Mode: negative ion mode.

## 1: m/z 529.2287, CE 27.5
[529.2269]=0.07 C25H37O12- precursor
[469.2067]=0.03
[425.2182]=0.07 C22H33O8- (loss of C3H4O4)
[415.2345]=0.05 C21H35O8- (loss of C4H2O4)
[237.0978]=0.14 C9H17O7-
[205.1232]=0.14 C13H17O2-
[191.0556]=0.05 C7H11O6-
[187.1128]=0.21 C13H15O-
[161.1335]=0.10 C12H17-
[161.0455]=0.06 C6H9O5-
[151.0766]=0.03
[113.0245]=0.10 C5H5O3-
[101.0244]=0.08 C4H5O3-
[89.0243]=0.05 C3H5O3-
[85.0295]=0.05 C4H5O2-
[71.0138]=0.11 C3H3O2-
[59.0138]=1.00 C2H3O2-
ID: Tentative composition C25H37O12-. (p = 0.77).

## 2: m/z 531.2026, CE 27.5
[514.1965]=0.04
[513.1916]=0.47 C31H29O7- (loss of H2O)
[396.1525]=0.03
[395.1497]=1.00 C23H23O6- (loss of C8H8O2)
[380.1272]=0.04
[311.1279]=0.04
[309.1493]=0.05 C20H21O3-
[259.0965]=0.06
[243.0655]=0.07 C14H11O4-
[241.0868]=0.06 C15H13O3-
[241.0508]=0.03
[229.0498]=0.04 C13H9O4-
[226.0630]=0.05
[202.0632]=0.04
[201.0565]=0.04
[199.0770]=0.03
[137.0243]=0.06 C7H5O3-
[122.0372]=0.09
[121.0295]=0.17 C7H5O2-
[109.0295]=0.03
[93.0344]=0.03
[61.9881]=0.06
ID: Ion formula C31H31O8-; adduct and structure open. (p = 0.91).

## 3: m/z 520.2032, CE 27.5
[413.2177]=0.05 C21H33O8- (loss of CHNO5)
[406.2162]=0.06
[206.0904]=0.05
[205.0868]=0.04
[191.0556]=0.05 C7H11O6-
[179.0560]=0.04
[161.0455]=0.04
[140.0431]=0.07
[139.0402]=0.18 C7H7O3-
[113.0245]=0.08 C5H5O3-
[101.0244]=0.11 C4H5O3-
[89.0244]=0.08 C3H5O3-
[85.0295]=0.06 C4H5O2-
[73.0293]=0.04 C3H5O2-
[71.0138]=0.15 C3H3O2-
[61.9883]=1.00
[59.0138]=0.64 C2H3O2-
ID: The ion is best explained as C22H34NO13-.

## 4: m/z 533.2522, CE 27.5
[533.2516]=0.38 C26H42ClO9- precursor
[336.2271]=0.04
[335.2227]=1.00 C20H31O4- (loss of C6H11ClO5)
[197.0221]=0.07 C6H10ClO5-
ID: C26H42ClO9-; most likely C26H42O9 as [M+Cl]-. No structure assigned. Likely class: Prenol lipids. (p = 0.96).
Chance of each structure for C26H42O9 [M+Cl]-: CC1(C(=O)OC2OC(CO)C(O)C(O)C2O)CCCC2(C)C3CCC4CC3(CCC12)CC4(O)CO, p=0.24; CC1(C(O)CO)CC=C2C(CCC3C(C)(C(=O)OC4OC(CO)C(O)C(O)C4O)CCCC23C)C1, p=0.14; CC1(C(=O)OC2OC(CO)C(O)C(O)C2O)CCCC2(C)C1CC(O)C13CC(CO)C(CCC21)C3, p=0.04; none of these, p=0.58

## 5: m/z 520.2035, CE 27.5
[371.0984]=0.11 C16H19O10- (loss of C6H15NO3)
[191.0561]=0.22 C7H11O6-
[135.0453]=0.07 C8H7O2-
[101.0244]=0.04 C4H5O3-
[71.0138]=0.07 C3H3O2-
[61.9883]=1.00
[59.0138]=0.74 C2H3O2-
ID: Precursor ion composition C22H34NO13-; no structure assigned.

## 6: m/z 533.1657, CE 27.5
[413.1436]=0.05
[353.1020]=1.00 C20H17O6- (loss of C6H12O6)
[341.1028]=0.67 C19H17O6- (loss of C7H12O6)
[338.0797]=0.22 C19H14O6-•
[326.0789]=0.10 C18H14O6-•
[323.1139]=0.21 C16H19O7-
[323.0561]=0.22 C18H11O6-
[322.0849]=0.07
[309.0770]=0.09 C18H13O5-
[297.1136]=0.05 C18H17O4-
[295.0614]=0.09 C17H11O5-
[294.0891]=0.08
[294.0529]=0.06
[293.1033]=0.31 C15H17O6-
[282.0895]=0.12 C17H14O4-•
[279.0664]=0.22 C17H11O4-
[267.0660]=0.23 C16H11O4-
[263.0705]=0.08 C17H11O3-
[251.0930]=0.06 C13H15O5-
[251.0706]=0.12 C16H11O3-
[209.0449]=0.05 C10H9O5-
[167.0345]=0.06 C8H7O4-
ID: C26H29O12-; most likely C26H30O12 as [M-H]-. No structure assigned. Likely class: 2-arylbenzofuran flavonoids. (p = 0.97).
Chance of each structure for C26H30O12 [M-H]-: COc1cc(C2Oc3c(OC)cc(C=CC(=O)OC4OC(CO)C(O)C(O)C4O)cc3C2CO)ccc1O (in silico), p=0.13; none of these, p=0.87

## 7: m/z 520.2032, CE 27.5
[413.2174]=0.05 C21H33O8- (loss of CHNO5)
[139.0401]=0.07 C7H7O3-
[113.0247]=0.03
[71.0139]=0.04
[61.9883]=1.00
[59.0138]=0.64 C2H3O2-
ID: Formula only (level 4): ion C22H34NO13-; adduct uncertain.

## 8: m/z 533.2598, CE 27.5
[533.2601]=0.71 C25H41O12- precursor
[371.2075]=0.06 C19H31O7- (loss of C6H10O5)
[179.0561]=0.12 C6H11O6-
[161.0456]=0.09 C6H9O5-
[143.0350]=0.05 C6H7O4-
[139.0402]=0.06 C7H7O3-
[119.0350]=0.29 C4H7O4-
[113.0245]=0.24 C5H5O3-
[101.0244]=0.37 C4H5O3-
[95.0139]=0.04 C5H3O2-
[89.0244]=0.59 C3H5O3-
[85.0295]=0.15 C4H5O2-
[83.0138]=0.04 C4H3O2-
[73.0294]=0.07 C3H5O2-
[71.0138]=0.58 C3H3O2-
[59.0138]=1.00 C2H3O2-
ID: Ion formula C25H41O12-; adduct and structure open. (p = 1.00).

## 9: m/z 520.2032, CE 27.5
[413.2182]=0.08 C21H33O8- (loss of CHNO5)
[371.2072]=0.04 C19H31O7- (loss of C3H3NO6)
[101.0244]=0.04 C4H5O3-
[71.0138]=0.05 C3H3O2-
[61.9883]=1.00
[59.0138]=0.63 C2H3O2-
ID: Level 4: C22H34NO13-.

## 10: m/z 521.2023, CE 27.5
[477.2103]=0.15
[406.8602]=0.07
[326.8857]=0.07
[240.1167]=0.11 C16H16O2-•
[161.0455]=0.13 C6H9O5-
[150.0687]=0.10 C9H10O2-•
[149.0467]=0.06
[143.0347]=0.07 C6H7O4-
[131.0357]=0.08 C5H7O4-
[101.0243]=0.47 C4H5O3-
[89.0241]=0.08 C3H5O3-
[83.0139]=0.18 C4H3O2-
[77.0571]=0.06
[73.0294]=0.62 C3H5O2-
[71.0140]=0.17 C3H3O2-
[66.0731]=0.07
[65.9561]=0.06
[59.0138]=1.00 C2H3O2-
[57.9755]=0.08
[54.9382]=0.06
ID: Ion formula C26H33O11-; adduct and structure open. (p = 0.96).

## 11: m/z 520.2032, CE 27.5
[101.0244]=0.07 C4H5O3-
[73.0294]=0.08 C3H5O2-
[71.0138]=0.04
[61.9883]=1.00
[59.0138]=0.18 C2H3O2-
ID: Formula only (level 4): ion C22H34NO13-; adduct uncertain.

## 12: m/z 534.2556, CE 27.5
[534.2556]=1.00 C24H40NO12- precursor
[516.2440]=0.07 C24H38NO11- (loss of H2O)
[470.2386]=0.07 C23H36NO9- (loss of CH2O2 + H2O)
[430.2079]=0.11 C20H32NO9- (loss of C4H8O3)
[268.1553]=0.07 C14H22NO4-
[206.1551]=0.03 C13H20NO-
[179.0557]=0.01
[161.0457]=0.01
[131.0351]=0.01
[119.0350]=0.08 C4H7O4-
[113.0244]=0.08 C5H5O3-
[101.0244]=0.18 C4H5O3-
[99.0089]=0.01
[95.0136]=0.02 C5H3O2-
[89.0244]=0.21 C3H5O3-
[87.0088]=0.04 C3H3O3-
[85.0295]=0.08 C4H5O2-
[83.0137]=0.03 C4H3O2-
[73.0294]=0.05 C3H5O2-
[71.0138]=0.19 C3H3O2-
[59.0138]=0.37 C2H3O2-
[57.0345]=0.03 C3H5O-
ID: Tentative composition C24H40NO12-. (p = 0.89).

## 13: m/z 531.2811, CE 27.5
[531.2776]=0.12 C26H43O11- precursor
[418.2521]=0.05
[417.2495]=1.00 C21H37O8- (loss of C5H6O3)
[179.0561]=0.04
[161.0455]=0.37 C6H9O5-
[159.0299]=0.04 C6H7O5-
[143.0351]=0.04 C6H7O4-
[139.0402]=0.04
[119.0351]=0.08 C4H7O4-
[113.0245]=0.76 C5H5O3-
[101.0244]=0.32 C4H5O3-
[99.0088]=0.06 C4H3O3-
[95.0138]=0.05 C5H3O2-
[89.0244]=0.17 C3H5O3-
[85.0295]=0.24 C4H5O2-
[83.0139]=0.07 C4H3O2-
[73.0295]=0.17 C3H5O2-
[71.0138]=0.52 C3H3O2-
[69.0345]=0.12 C4H5O-
[59.0138]=0.39 C2H3O2-
[57.0344]=0.03
[55.0188]=0.04
ID: Ion formula C26H43O11-; adduct and structure open. Likely class: Prenol lipids. (p = 0.99).

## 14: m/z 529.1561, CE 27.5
[415.2325]=0.09
[201.0404]=0.44 C8H9O6-
[191.0558]=0.03
[159.0298]=0.18 C6H7O5-
[157.0506]=0.07 C7H9O4-
[139.0401]=1.00 C7H7O3-
[129.0556]=0.05 C6H9O3-
[115.0401]=0.16 C5H7O3-
[113.0609]=0.17 C6H9O2-
[113.0244]=0.09 C5H5O3-
[101.0244]=0.06 C4H5O3-
[95.0502]=0.05 C6H7O-
[89.0244]=0.05 C3H5O3-
[85.0295]=0.03
[71.0138]=0.06 C3H3O2-
[59.0138]=0.11 C2H3O2-
ID: C23H29O14-; most likely C23H30O14 as [M-H]-. No structure assigned. (p = 0.84).

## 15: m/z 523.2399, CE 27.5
[463.2158]=0.72
[409.1696]=0.13
[361.2226]=0.47 C18H33O7- (loss of C5H6O6)
[349.1855]=0.06
[331.1767]=0.08 C16H27O7- (loss of C7H12O6)
[191.0561]=0.07 C7H11O6-
[173.0458]=0.09 C7H9O5-
[161.0459]=0.13 C6H9O5-
[153.0926]=0.09 C9H13O2-
[149.0454]=0.17 C5H9O5-
[131.0350]=0.06 C5H7O4-
[119.0350]=0.14 C4H7O4-
[113.0245]=0.28 C5H5O3-
[101.0244]=0.53 C4H5O3-
[99.0087]=0.09 C4H3O3-
[89.0244]=0.53 C3H5O3-
[85.0295]=0.23 C4H5O2-
[83.0140]=0.07 C4H3O2-
[73.0294]=0.24 C3H5O2-
[71.0138]=0.68 C3H3O2-
[59.0138]=1.00 C2H3O2-
[57.0345]=0.06 C3H5O-
ID: C23H39O13-; most likely C21H36O11 as [M+CH3COO]-. No structure assigned. (p = 0.91).

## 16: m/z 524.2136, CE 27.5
[464.2213]=0.29
[434.2179]=0.13 C23H32NO7- (loss of C2H2O4)
[362.1667]=0.04
[281.0558]=0.03
[161.0447]=0.04
[113.0245]=0.08 C5H5O3-
[101.0245]=0.11 C4H5O3-
[89.0245]=0.11 C3H5O3-
[88.9881]=1.00 C2HO4-
[85.0295]=0.05 C4H5O2-
[73.0295]=0.09 C3H5O2-
[71.0135]=0.16 C3H3O2-
[61.9882]=0.08
[60.9930]=0.13 CHO3-
[59.0138]=0.60 C2H3O2-
ID: Ion formula C25H34NO11-; adduct and structure open. (p = 0.90).

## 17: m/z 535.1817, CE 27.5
[491.1915]=0.23 C25H31O10- (loss of CO2)
[475.2905]=0.04
[269.1182]=1.00 C17H17O3-
[254.0948]=0.40 C16H14O3-•
[251.1080]=0.08 C17H15O2-
[226.0998]=0.14 C15H14O2-•
[179.0712]=0.04 C10H11O3-
[173.0455]=0.08 C7H9O5-
[163.0400]=0.14 C9H7O3-
[161.0459]=0.05 C6H9O5-
[161.0244]=0.27 C9H5O3-
[133.0297]=0.07 C8H5O2-
[113.0245]=0.05 C5H5O3-
[101.0245]=0.25 C4H5O3-
[93.0348]=0.04 C6H5O-
[89.0245]=0.10 C3H5O3-
[85.0296]=0.05 C4H5O2-
[83.0139]=0.08 C4H3O2-
[73.0294]=0.40 C3H5O2-
[71.0138]=0.21 C3H3O2-
[61.9882]=0.05
[59.0138]=0.53 C2H3O2-
ID: C26H31O12-; most likely C26H32O12 as [M-H]-. No structure assigned. (p = 0.95).

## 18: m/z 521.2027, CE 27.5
[521.2028]=0.38 C26H33O11- precursor
[293.0877]=0.57 C11H17O9-
[233.0667]=0.46 C9H13O7-
[227.1077]=1.00 C15H15O2-
[191.0562]=0.10 C7H11O6-
[149.0457]=0.15 C5H9O5-
[136.0531]=0.25 C8H8O2-•
[131.0351]=0.13 C5H7O4-
[125.0244]=0.45 C6H5O3-
[115.0399]=0.09 C5H7O3-
[113.0245]=0.09 C5H5O3-
[101.0243]=0.18 C4H5O3-
[99.0089]=0.16 C4H3O3-
[97.0293]=0.11 C5H5O2-
[89.0244]=0.82 C3H5O3-
[85.0298]=0.06 C4H5O2-
[83.0139]=0.05 C4H3O2-
[81.0347]=0.05 C5H5O-
[73.0294]=0.12 C3H5O2-
[71.0138]=0.67 C3H3O2-
[69.0345]=0.05 C4H5O-
[59.0138]=0.77 C2H3O2-
ID: Ion formula C26H33O11-; adduct and structure open. (p = 1.00).

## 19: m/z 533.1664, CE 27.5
[353.1027]=1.00 C20H17O6- (loss of C6H12O6)
[341.1027]=0.62 C19H17O6- (loss of C7H12O6)
[338.0796]=0.18 C19H14O6-•
[326.0795]=0.09
[323.0561]=0.18 C18H11O6-
[322.0842]=0.09
[310.0836]=0.03
[309.0773]=0.08 C18H13O5-
[307.0607]=0.03
[297.1118]=0.05
[295.0598]=0.07
[294.0899]=0.07
[294.0533]=0.07
[282.0896]=0.12 C17H14O4-•
[279.0661]=0.16 C17H11O4-
[267.0659]=0.21 C16H11O4-
[263.0714]=0.06 C17H11O3-
[251.0709]=0.12 C16H11O3-
[239.0713]=0.05 C15H11O3-
ID: C26H29O12-; most likely C26H30O12 as [M-H]-. No structure assigned. Likely class: 2-arylbenzofuran flavonoids. (p = 0.99).
Chance of each structure for C26H30O12 [M-H]-: COc1cc(C2Oc3c(OC)cc(C=CC(=O)OC4OC(CO)C(O)C(O)C4O)cc3C2CO)ccc1O (in silico), p=0.13; none of these, p=0.87

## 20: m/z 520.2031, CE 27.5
[101.0244]=0.07 C4H5O3-
[73.0295]=0.07 C3H5O2-
[71.0138]=0.04
[61.9883]=1.00
[59.0138]=0.18 C2H3O2-
ID: The ion is best explained as C22H34NO13-.

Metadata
Study organism: Stemona japonica
Instrument: Q Exactive
Data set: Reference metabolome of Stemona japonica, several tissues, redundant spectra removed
